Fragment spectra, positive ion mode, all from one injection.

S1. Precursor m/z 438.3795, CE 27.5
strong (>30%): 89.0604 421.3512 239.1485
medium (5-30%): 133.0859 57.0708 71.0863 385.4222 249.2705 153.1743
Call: Ion C23H52NO6+, likely [M+NH4]+ of C23H48O6; structure open. Estimated probability 0.95.
Chance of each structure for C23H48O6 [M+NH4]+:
2-[2-[2-[2-(2-tridecoxyethoxy)ethoxy]ethoxy]ethoxy]ethanol, CCCCCCCCCCCCCOCCOCCOCCOCCOCCO 30%
none of these 70%
Assigned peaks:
57.0708: C4H9+
71.0863: C5H11+
239.1485: C10H23O6+

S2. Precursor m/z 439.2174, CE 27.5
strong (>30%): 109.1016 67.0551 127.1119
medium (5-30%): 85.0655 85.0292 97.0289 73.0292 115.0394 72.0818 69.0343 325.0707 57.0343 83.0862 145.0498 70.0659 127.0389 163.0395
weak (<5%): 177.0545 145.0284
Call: The ion is C19H35O11+. Class: Fatty Acyls. Estimated probability 0.96.
Assigned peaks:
57.0343: C3H5O+
67.0551: C5H7+
69.0343: C4H5O+
73.0292: C3H5O2+
83.0862: C6H11+
85.0292: C4H5O2+
85.0655: C5H9O+
97.0289: C5H5O2+
109.1016: C8H13+
115.0394: C5H7O3+
127.0389: C6H7O3+
127.1119: C8H15O+
145.0284: C9H5O2+
145.0498: C6H9O4+
163.0395: C9H7O3+
177.0545: C10H9O3+

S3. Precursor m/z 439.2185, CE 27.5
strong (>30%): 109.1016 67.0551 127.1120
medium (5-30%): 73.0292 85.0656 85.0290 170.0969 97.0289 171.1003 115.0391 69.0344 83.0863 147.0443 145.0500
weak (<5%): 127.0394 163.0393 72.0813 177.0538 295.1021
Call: The ion is C19H35O11+. Estimated probability 0.96.
Assigned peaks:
67.0551: C5H7+
69.0344: C4H5O+
73.0292: C3H5O2+
83.0863: C6H11+
85.0290: C4H5O2+
85.0656: C5H9O+
97.0289: C5H5O2+
109.1016: C8H13+
115.0391: C5H7O3+
127.1120: C8H15O+
145.0500: C6H9O4+
147.0443: C9H7O2+

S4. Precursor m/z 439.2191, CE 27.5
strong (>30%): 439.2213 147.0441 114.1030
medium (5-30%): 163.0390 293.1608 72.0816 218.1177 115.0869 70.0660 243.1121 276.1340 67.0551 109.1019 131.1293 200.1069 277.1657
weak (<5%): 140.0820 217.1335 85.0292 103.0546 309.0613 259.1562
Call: Ion C20H31N4O7+, likely [M+H]+ of C20H30N4O7; structure open. Estimated probability 0.93.
Chance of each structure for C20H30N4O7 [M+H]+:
N=C(N)NCCCCNC(=O)C=Cc1ccccc1OC1OC(CO)C(O)C(O)C1O (in silico) 13%
N=C(N)NCCCCNC(=O)C=Cc1ccc(OC2OC(CO)C(O)C(O)C2O)cc1 (in silico) 5%
none of these 82%
Assigned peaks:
67.0551: C5H7+
70.0660: C4H8N+
72.0816: C4H10N+
85.0292: C4H5O2+
103.0546: C8H7+
109.1019: C8H13+
114.1030: C5H12N3+
115.0869: C5H11N2O+
131.1293: C5H15N4+
140.0820: C6H10N3O+
147.0441: C9H7O2+
163.0390: C9H7O3+
200.1069: C13H14NO+
217.1335: C13H17N2O+
218.1177: C13H16NO2+
259.1562: C14H19N4O+
276.1340: C14H18N3O3+
293.1608: C14H21N4O3+
439.2213: C20H31N4O7+ (precursor)

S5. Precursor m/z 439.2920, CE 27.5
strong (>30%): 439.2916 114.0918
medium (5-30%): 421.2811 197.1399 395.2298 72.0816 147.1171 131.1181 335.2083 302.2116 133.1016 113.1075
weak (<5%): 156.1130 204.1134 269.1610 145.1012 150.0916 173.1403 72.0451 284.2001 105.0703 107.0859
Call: Tentative composition C22H39N4O5+. Estimated probability 0.62.
Assigned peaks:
72.0451: C3H6NO+
72.0816: C4H10N+
105.0703: C8H9+
107.0859: C8H11+
113.1075: C6H13N2+
114.0918: C6H12NO+
131.1181: C6H15N2O+
133.1016: C10H13+
145.1012: C11H13+
147.1171: C11H15+
150.0916: C9H12NO+
156.1130: C7H14N3O+
173.1403: C7H17N4O+
197.1399: C9H17N4O+
204.1134: C11H14N3O+
269.1610: C12H21N4O3+
302.2116: C19H28NO2+
335.2083: C17H27N4O3+
395.2298: C19H31N4O5+ loss of C3H8
421.2811: C22H37N4O4+ loss of H2O
439.2916: C22H39N4O5+ (precursor)

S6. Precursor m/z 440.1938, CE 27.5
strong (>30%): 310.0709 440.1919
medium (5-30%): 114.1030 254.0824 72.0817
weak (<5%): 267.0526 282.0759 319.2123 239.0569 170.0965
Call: Unassigned.

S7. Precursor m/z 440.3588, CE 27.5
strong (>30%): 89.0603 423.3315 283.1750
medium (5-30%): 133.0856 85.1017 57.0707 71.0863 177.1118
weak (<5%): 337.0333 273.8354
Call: Ion C22H50NO7+, likely [M+NH4]+ of C22H46O7; structure open. Estimated probability 0.95.
Chance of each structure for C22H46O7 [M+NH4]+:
CCCCCCCCCCOCCOCCOCCOCCOCCOCCO 45%
CC(C)CCCCCCCOCCOCCOCCOCCOCCOCCO 6%
none of these 49%
Assigned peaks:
57.0707: C4H9+
71.0863: C5H11+
85.1017: C6H13+
89.0603: C4H9O2+
133.0856: C6H13O3+
177.1118: C8H17O4+
283.1750: C12H27O7+
423.3315: C22H47O7+ loss of NH3

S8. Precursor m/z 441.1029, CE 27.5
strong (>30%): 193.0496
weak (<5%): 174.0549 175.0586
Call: Ion C19H21O12+, likely [M+H]+ of C19H20O12; structure open. Estimated probability 0.97.
Assigned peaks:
193.0496: C10H9O4+

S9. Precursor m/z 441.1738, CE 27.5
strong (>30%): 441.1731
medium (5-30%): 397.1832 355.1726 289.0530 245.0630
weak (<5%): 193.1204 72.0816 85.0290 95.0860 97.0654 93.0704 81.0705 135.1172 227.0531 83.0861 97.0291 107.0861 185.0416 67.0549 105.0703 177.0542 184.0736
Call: Ion C19H30NaO10+, likely [M+Na]+ of C19H30O10; structure open. Estimated probability 0.93.
Assigned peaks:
81.0705: C6H9+
85.0290: C4H5O2+
93.0704: C7H9+
95.0860: C7H11+
97.0654: C6H9O+
135.1172: C10H15+
193.1204: C10H18NaO2+
227.0531: C8H12NaO6+
245.0630: C8H14NaO7+
289.0530: C9H14NaO9+
355.1726: C16H28NaO7+ loss of C3H2O3
397.1832: C18H30NaO8+ loss of CO2
441.1731: C19H30NaO10+ (precursor)

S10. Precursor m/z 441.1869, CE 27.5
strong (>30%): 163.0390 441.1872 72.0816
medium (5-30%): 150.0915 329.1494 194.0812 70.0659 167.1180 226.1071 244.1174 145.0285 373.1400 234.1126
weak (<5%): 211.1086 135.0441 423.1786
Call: Ion C20H29N2O9+, likely [M+H]+ of C20H28N2O9; structure open. Estimated probability 0.94.
Assigned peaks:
70.0659: C4H8N+
72.0816: C4H10N+
145.0285: C9H5O2+
150.0915: C9H12NO+
163.0390: C9H7O3+
167.1180: C9H15N2O+
194.0812: C10H12NO3+
226.1071: C11H16NO4+
234.1126: C13H16NO3+
329.1494: C18H21N2O4+
373.1400: C19H21N2O6+ loss of CH8O3
441.1872: C20H29N2O9+ (precursor)

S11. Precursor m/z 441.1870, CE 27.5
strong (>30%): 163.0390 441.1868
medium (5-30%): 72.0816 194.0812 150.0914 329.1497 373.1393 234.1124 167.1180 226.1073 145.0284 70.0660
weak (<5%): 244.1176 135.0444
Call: Ion C20H29N2O9+, likely [M+H]+ of C20H28N2O9; structure open. Estimated probability 0.94.
Assigned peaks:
70.0660: C4H8N+
72.0816: C4H10N+
145.0284: C9H5O2+
150.0914: C9H12NO+
163.0390: C9H7O3+
167.1180: C9H15N2O+
194.0812: C10H12NO3+
226.1073: C11H16NO4+
234.1124: C13H16NO3+
244.1176: C11H18NO5+
329.1497: C18H21N2O4+
373.1393: C19H21N2O6+ loss of CH8O3
441.1868: C20H29N2O9+ (precursor)

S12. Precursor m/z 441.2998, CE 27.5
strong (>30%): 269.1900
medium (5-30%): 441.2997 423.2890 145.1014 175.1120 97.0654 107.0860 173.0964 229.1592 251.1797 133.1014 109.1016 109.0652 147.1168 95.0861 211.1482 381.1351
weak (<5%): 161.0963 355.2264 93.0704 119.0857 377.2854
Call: The ion is C28H41O4+. Estimated probability 0.99.
Assigned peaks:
93.0704: C7H9+
95.0861: C7H11+
97.0654: C6H9O+
107.0860: C8H11+
109.0652: C7H9O+
109.1016: C8H13+
119.0857: C9H11+
133.1014: C10H13+
145.1014: C11H13+
147.1168: C11H15+
161.0963: C11H13O+
173.0964: C12H13O+
175.1120: C12H15O+
211.1482: C16H19+
229.1592: C16H21O+
251.1797: C19H23+
269.1900: C19H25O+
355.2264: C23H31O3+ loss of C5H10O
377.2854: C27H37O+ loss of CH2O2 + H2O
423.2890: C28H39O3+ loss of H2O
441.2997: C28H41O4+ (precursor)

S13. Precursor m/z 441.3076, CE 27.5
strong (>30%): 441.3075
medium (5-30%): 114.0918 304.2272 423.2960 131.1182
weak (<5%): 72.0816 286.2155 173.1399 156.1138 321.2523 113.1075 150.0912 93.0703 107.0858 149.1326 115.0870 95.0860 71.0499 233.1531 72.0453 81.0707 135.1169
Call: Best formula C22H40N4O5 as [M+H]+; not identified further.
Assigned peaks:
71.0499: C4H7O+
72.0453: C3H6NO+
72.0816: C4H10N+
81.0707: C6H9+
93.0703: C7H9+
95.0860: C7H11+
107.0858: C8H11+
113.1075: C6H13N2+
114.0918: C6H12NO+
115.0870: C5H11N2O+
131.1182: C6H15N2O+
135.1169: C10H15+
149.1326: C11H17+
150.0912: C9H12NO+
156.1138: C7H14N3O+
173.1399: C7H17N4O+
233.1531: C15H21O2+
304.2272: C19H30NO2+
423.2960: C22H39N4O4+ loss of H2O
441.3075: C22H41N4O5+ (precursor)

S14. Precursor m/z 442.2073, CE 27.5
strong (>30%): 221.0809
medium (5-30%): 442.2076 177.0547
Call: Ion C21H32NO9+, likely [M]+ of C21H32NO9; structure open. Estimated probability 0.91.
Chance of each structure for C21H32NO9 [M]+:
COc1cc(C=CC(=O)OCC[N+](C)(C)C)ccc1OC1OC(CO)C(O)C(O)C1O (in silico) 19%
none of these 81%
Assigned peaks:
177.0547: C10H9O3+
221.0809: C12H13O4+
442.2076: C21H32NO9+ (precursor)

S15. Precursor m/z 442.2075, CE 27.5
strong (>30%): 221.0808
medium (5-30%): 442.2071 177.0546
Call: Ion C21H32NO9+, likely [M]+ of C21H32NO9; structure open. Class: Cinnamic acids and derivatives. Estimated probability 0.91.
Chance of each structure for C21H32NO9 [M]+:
COc1cc(C=CC(=O)OCC[N+](C)(C)C)ccc1OC1OC(CO)C(O)C(O)C1O (in silico) 19%
none of these 81%
Assigned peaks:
177.0546: C10H9O3+
221.0808: C12H13O4+
442.2071: C21H32NO9+ (precursor)

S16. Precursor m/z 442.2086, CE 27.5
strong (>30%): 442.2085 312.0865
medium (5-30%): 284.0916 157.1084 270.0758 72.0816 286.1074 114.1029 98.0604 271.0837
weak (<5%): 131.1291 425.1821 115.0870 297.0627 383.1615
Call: Ion C22H28N5O5+, likely [M+H]+ of C22H27N5O5; structure open. Estimated probability 0.97.
Chance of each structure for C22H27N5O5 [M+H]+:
COc1cc(-c2oc3cc(C)[nH]c(=O)c3c2CC(=O)NCCCCNC(=N)N)ccc1O (in silico) 12%
none of these 88%
Assigned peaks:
72.0816: C4H10N+
98.0604: C5H8NO+
114.1029: C5H12N3+
115.0870: C5H11N2O+
131.1291: C5H15N4+
157.1084: C6H13N4O+
270.0758: C15H12NO4+
271.0837: C13H11N4O3+
284.0916: C16H14NO4+
286.1074: C16H16NO4+
297.0627: C14H9N4O4+
312.0865: C17H14NO5+
425.1821: C22H25N4O5+ loss of NH3
442.2085: C22H28N5O5+ (precursor)

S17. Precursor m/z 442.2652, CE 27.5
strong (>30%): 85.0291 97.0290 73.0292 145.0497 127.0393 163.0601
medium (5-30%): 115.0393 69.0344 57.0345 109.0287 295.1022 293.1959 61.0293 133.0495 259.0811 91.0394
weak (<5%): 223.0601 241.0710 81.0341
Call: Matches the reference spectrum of 2-octoxy-6-[[(2S,3R,4S,5R)-3,4,5-trihydroxyoxan-2-yl]oxymethyl]oxane-3,4,5-triol. Formula C19H36O10, ion [M+NH4]+, structure CCCCCCCCOC1OC(COC2OCC(O)C(O)C2O)C(O)C(O)C1O. A positional isomer or stereoisomer could give the same spectrum.
Assigned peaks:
57.0345: C3H5O+
61.0293: C2H5O2+
69.0344: C4H5O+
73.0292: C3H5O2+
81.0341: C5H5O+
85.0291: C4H5O2+
91.0394: C3H7O3+
97.0290: C5H5O2+
109.0287: C6H5O2+
115.0393: C5H7O3+
127.0393: C6H7O3+
133.0495: C5H9O4+
145.0497: C6H9O4+
163.0601: C6H11O5+
223.0601: C11H11O5+
241.0710: C11H13O6+

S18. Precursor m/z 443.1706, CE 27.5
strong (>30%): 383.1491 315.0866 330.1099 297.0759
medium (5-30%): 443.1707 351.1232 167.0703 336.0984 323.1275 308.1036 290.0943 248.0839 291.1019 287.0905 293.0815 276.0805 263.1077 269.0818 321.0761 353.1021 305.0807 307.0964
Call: The ion is C24H27O8+. Estimated probability 0.93.
Assigned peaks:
167.0703: C9H11O3+
248.0839: C17H12O2+•
263.1077: C18H15O2+
269.0818: C16H13O4+
290.0943: C19H14O3+•
291.1019: C19H15O3+
293.0815: C18H13O4+
297.0759: C17H13O5+
307.0964: C19H15O4+
315.0866: C17H15O6+
323.1275: C20H19O4+
330.1099: C18H18O6+•
351.1232: C21H19O5+ loss of C3H8O3
353.1021: C20H17O6+ loss of C4H10O2
383.1491: C22H23O6+ loss of C2H4O2
443.1707: C24H27O8+ (precursor)

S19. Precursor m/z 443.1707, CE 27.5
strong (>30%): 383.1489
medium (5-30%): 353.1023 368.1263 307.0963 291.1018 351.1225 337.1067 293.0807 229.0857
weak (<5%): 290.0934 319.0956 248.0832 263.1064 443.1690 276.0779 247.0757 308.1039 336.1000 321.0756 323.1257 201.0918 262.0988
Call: Ion C24H27O8+, likely [M+H]+ of C24H26O8; structure open. Estimated probability 0.71.
Assigned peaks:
229.0857: C14H13O3+
247.0757: C17H11O2+
263.1064: C18H15O2+
291.1018: C19H15O3+
293.0807: C18H13O4+
307.0963: C19H15O4+
337.1067: C20H17O5+
351.1225: C21H19O5+ loss of C3H8O3
353.1023: C20H17O6+ loss of C4H10O2
383.1489: C22H23O6+ loss of C2H4O2
443.1690: C24H27O8+ (precursor)

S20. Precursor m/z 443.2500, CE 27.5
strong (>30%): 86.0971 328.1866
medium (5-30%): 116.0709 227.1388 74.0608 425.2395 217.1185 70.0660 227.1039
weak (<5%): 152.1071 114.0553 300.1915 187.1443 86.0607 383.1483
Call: Ion C20H35N4O7+, likely [M+H]+ of C20H34N4O7; structure open. Class: Carboxylic acids and derivatives. Estimated probability 0.98.
Assigned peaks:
70.0660: C4H8N+
74.0608: C3H8NO+
86.0971: C5H12N+
114.0553: C5H8NO2+
116.0709: C5H10NO2+
152.1071: C9H14NO+
217.1185: C9H17N2O4+
227.1039: C10H15N2O4+
227.1388: C11H19N2O3+
300.1915: C14H26N3O4+
328.1866: C15H26N3O5+
425.2395: C20H33N4O6+ loss of H2O

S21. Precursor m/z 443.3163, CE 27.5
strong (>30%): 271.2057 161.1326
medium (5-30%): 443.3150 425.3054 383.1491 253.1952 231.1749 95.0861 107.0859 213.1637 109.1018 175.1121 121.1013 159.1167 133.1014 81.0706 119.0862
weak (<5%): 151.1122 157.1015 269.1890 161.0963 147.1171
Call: The ion is C28H43O4+. Class: Steroids and steroid derivatives. Estimated probability 0.98.
Assigned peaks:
81.0706: C6H9+
95.0861: C7H11+
107.0859: C8H11+
109.1018: C8H13+
119.0862: C9H11+
121.1013: C9H13+
133.1014: C10H13+
147.1171: C11H15+
151.1122: C10H15O+
157.1015: C12H13+
159.1167: C12H15+
161.0963: C11H13O+
161.1326: C12H17+
175.1121: C12H15O+
213.1637: C16H21+
231.1749: C16H23O+
253.1952: C19H25+
271.2057: C19H27O+
425.3054: C28H41O3+ loss of H2O
443.3150: C28H43O4+ (precursor)

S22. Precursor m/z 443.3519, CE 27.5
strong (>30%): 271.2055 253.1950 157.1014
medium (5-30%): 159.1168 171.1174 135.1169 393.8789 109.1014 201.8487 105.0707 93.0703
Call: The ion is C29H47O3+. Class: Steroids and steroid derivatives. Estimated probability 0.99.
Assigned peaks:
93.0703: C7H9+
105.0707: C8H9+
109.1014: C8H13+
135.1169: C10H15+
157.1014: C12H13+
159.1168: C12H15+
171.1174: C13H15+
253.1950: C19H25+
271.2055: C19H27O+

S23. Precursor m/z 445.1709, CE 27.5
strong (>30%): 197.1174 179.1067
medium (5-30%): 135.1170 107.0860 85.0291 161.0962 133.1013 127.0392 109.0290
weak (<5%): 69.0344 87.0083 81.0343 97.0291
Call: Ion C20H29O11+, likely [M+H]+ of C20H28O11; structure open. Estimated probability 0.98.
Chance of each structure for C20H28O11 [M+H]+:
CC1(C)CC(OC2OC(COC(=O)CC(=O)O)C(O)C(O)C2O)CC2(C)OC(=O)C=C12 (in silico) 11%
none of these 89%
Assigned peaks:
69.0344: C4H5O+
85.0291: C4H5O2+
87.0083: C3H3O3+
107.0860: C8H11+
109.0290: C6H5O2+
127.0392: C6H7O3+
133.1013: C10H13+
135.1170: C10H15+
161.0962: C11H13O+
179.1067: C11H15O2+
197.1174: C11H17O3+

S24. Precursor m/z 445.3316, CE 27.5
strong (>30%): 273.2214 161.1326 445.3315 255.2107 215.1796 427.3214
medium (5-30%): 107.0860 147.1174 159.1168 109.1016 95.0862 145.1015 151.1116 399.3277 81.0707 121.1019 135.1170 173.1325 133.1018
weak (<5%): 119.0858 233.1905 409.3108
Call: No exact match. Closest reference: Tigogenin, CC1CCC2(OC1)OC1CC3C4CCC5CC(O)CCC5(C)C4CCC3(C)C1C2C ([M+H]+ 417.3363), shifted by +27.9949 (+CO). Formula C28H44O4, [M+H]+. The link is tentative.
Assigned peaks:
81.0707: C6H9+
95.0862: C7H11+
107.0860: C8H11+
109.1016: C8H13+
119.0858: C9H11+
121.1019: C9H13+
133.1018: C10H13+
135.1170: C10H15+
145.1015: C11H13+
147.1174: C11H15+
151.1116: C10H15O+
159.1168: C12H15+
161.1326: C12H17+
173.1325: C13H17+
255.2107: C19H27+
273.2214: C19H29O+
445.3315: C28H45O4+ (precursor)

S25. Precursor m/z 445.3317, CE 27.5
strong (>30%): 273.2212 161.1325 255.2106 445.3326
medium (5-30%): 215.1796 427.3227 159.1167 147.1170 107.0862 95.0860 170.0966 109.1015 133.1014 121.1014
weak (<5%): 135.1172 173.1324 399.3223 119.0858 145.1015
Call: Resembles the [M+H]+ spectrum of Tigogenin (CC1CCC2(OC1)OC1CC3C4CCC5CC(O)CCC5(C)C4CCC3(C)C1C2C, m/z 417.3363); the precursor differs by +CO. Likely C28H44O4, observed as [M+H]+. The formula is firmer than the structure.
Assigned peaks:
95.0860: C7H11+
107.0862: C8H11+
109.1015: C8H13+
119.0858: C9H11+
121.1014: C9H13+
133.1014: C10H13+
135.1172: C10H15+
145.1015: C11H13+
147.1170: C11H15+
159.1167: C12H15+
161.1325: C12H17+
173.1324: C13H17+
255.2106: C19H27+
273.2212: C19H29O+
445.3326: C28H45O4+ (precursor)

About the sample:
Organism listed for the study: Selaginella moellendorffii
Mass spectrometer: Q Exactive
Dataset: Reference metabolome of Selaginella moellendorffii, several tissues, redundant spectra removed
